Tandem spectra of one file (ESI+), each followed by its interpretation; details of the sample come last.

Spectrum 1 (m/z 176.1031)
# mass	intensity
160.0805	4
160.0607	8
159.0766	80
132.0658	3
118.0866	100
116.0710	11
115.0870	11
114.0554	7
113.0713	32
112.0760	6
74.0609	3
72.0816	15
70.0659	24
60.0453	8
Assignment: Level 3: C6H13N3O3 | [M+H]+ | Citrulline or isomer | NC(=O)NCCCC(N)C(=O)O. It comes off at 528 s.

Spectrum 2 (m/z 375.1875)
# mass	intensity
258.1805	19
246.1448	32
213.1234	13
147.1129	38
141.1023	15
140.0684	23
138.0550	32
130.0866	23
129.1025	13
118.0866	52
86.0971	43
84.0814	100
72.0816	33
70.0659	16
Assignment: C15H27N4O7+; most likely C15H26N4O7 as [M+H]+. No structure assigned. (p = 0.98). It comes off at 530 s.

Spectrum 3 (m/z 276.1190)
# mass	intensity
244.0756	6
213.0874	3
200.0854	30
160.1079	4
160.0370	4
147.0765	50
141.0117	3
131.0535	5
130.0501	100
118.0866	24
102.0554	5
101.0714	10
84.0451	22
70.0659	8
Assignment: The ion is C10H18N3O6+. Likely class: Carboxylic acids and derivatives. (p = 1.00). It comes off at 530 s.

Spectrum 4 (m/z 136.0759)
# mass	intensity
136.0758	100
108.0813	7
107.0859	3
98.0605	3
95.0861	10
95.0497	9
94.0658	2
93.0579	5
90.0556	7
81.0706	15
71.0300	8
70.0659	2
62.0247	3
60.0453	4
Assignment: The ion is C8H10NO+. (p = 0.93). It comes off at 532 s.

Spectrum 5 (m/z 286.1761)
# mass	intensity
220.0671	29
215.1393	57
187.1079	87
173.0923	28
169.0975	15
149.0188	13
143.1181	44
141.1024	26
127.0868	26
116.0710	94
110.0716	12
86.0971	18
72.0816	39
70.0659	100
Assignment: C13H24N3O4+; most likely C13H23N3O4 as [M+H]+. No structure assigned. (p = 0.94). It comes off at 533 s.

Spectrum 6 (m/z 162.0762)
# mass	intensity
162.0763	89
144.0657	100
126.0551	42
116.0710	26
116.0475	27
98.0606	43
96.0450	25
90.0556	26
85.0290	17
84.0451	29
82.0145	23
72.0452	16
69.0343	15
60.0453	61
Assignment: Fragments: 144.0657 C6H10NO3+, 126.0551 C6H8NO2+, 116.0710 C5H10NO2+, 98.0606 C5H8NO+, 84.0451 C4H6NO+, 60.0453 C2H6NO+. The ion is C6H12NO4+. (p = 1.00). It comes off at 536 s.

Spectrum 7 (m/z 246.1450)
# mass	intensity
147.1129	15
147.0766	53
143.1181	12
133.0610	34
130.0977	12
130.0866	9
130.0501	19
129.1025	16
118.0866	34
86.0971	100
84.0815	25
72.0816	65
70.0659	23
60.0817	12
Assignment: C10H20N3O4+; most likely C10H19N3O4 as [M+H]+. No structure assigned. (p = 0.96). It comes off at 540 s.

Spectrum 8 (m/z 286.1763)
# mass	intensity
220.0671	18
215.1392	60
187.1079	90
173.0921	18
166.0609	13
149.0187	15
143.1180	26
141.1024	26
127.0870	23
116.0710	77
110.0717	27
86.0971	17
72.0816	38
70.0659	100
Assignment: C13H24N3O4+; most likely C13H23N3O4 as [M+H]+. No structure assigned. (p = 0.93). It comes off at 544 s.

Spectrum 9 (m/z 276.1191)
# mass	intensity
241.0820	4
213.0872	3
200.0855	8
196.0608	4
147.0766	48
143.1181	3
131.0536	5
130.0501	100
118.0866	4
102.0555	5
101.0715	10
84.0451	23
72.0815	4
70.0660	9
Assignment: Main product ions: 196.0608 C9H10NO4+, 147.0766 C5H11N2O3+, 130.0501 C5H8NO3+, 102.0555 C4H8NO2+, 101.0715 C4H9N2O+, 84.0451 C4H6NO+. [M+H]+ of gamma-Glutamylglutamine (C10H17N3O6); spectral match. N=C(O)CCC(N=C(O)CCC(N)C(=O)O)C(=O)O The spectrum does not separate it from Glu-Gln (NC(=O)CCC(NC(=O)C(N)CCC(=O)O)C(=O)O). It comes off at 544 s.

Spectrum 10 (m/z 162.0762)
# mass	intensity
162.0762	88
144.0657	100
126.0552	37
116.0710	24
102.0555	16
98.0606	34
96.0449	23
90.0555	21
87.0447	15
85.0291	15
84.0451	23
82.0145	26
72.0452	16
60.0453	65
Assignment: The ion is C6H12NO4+. May be an in-source fragment. (p = 1.00). It comes off at 547 s.

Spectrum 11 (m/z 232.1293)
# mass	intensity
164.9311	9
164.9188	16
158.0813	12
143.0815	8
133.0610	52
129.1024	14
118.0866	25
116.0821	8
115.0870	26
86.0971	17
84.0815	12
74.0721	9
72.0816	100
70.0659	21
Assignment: C9H18N3O4+; most likely C9H17N3O4 as [M+H]+. No structure assigned. Likely class: Carboxylic acids and derivatives. (p = 0.98). It comes off at 550 s.

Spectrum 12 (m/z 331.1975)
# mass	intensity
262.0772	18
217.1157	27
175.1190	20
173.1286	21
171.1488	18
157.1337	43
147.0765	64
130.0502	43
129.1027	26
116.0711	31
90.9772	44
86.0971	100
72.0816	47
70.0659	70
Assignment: C14H27N4O5+; most likely C14H26N4O5 as [M+H]+. No structure assigned. (p = 0.98). It comes off at 550 s.

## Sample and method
Organism or sample type: Streptomyces nojiriensis
Instrument: Q Exactive HF
Run details: strain: JCM 3382; genome: CP071139; genotype: wild type; material: culture extract
Title: LC-MS/MS analaysis of Streptomyces nojiriensis JCM 3382 for secondary metabolite screening
Accession: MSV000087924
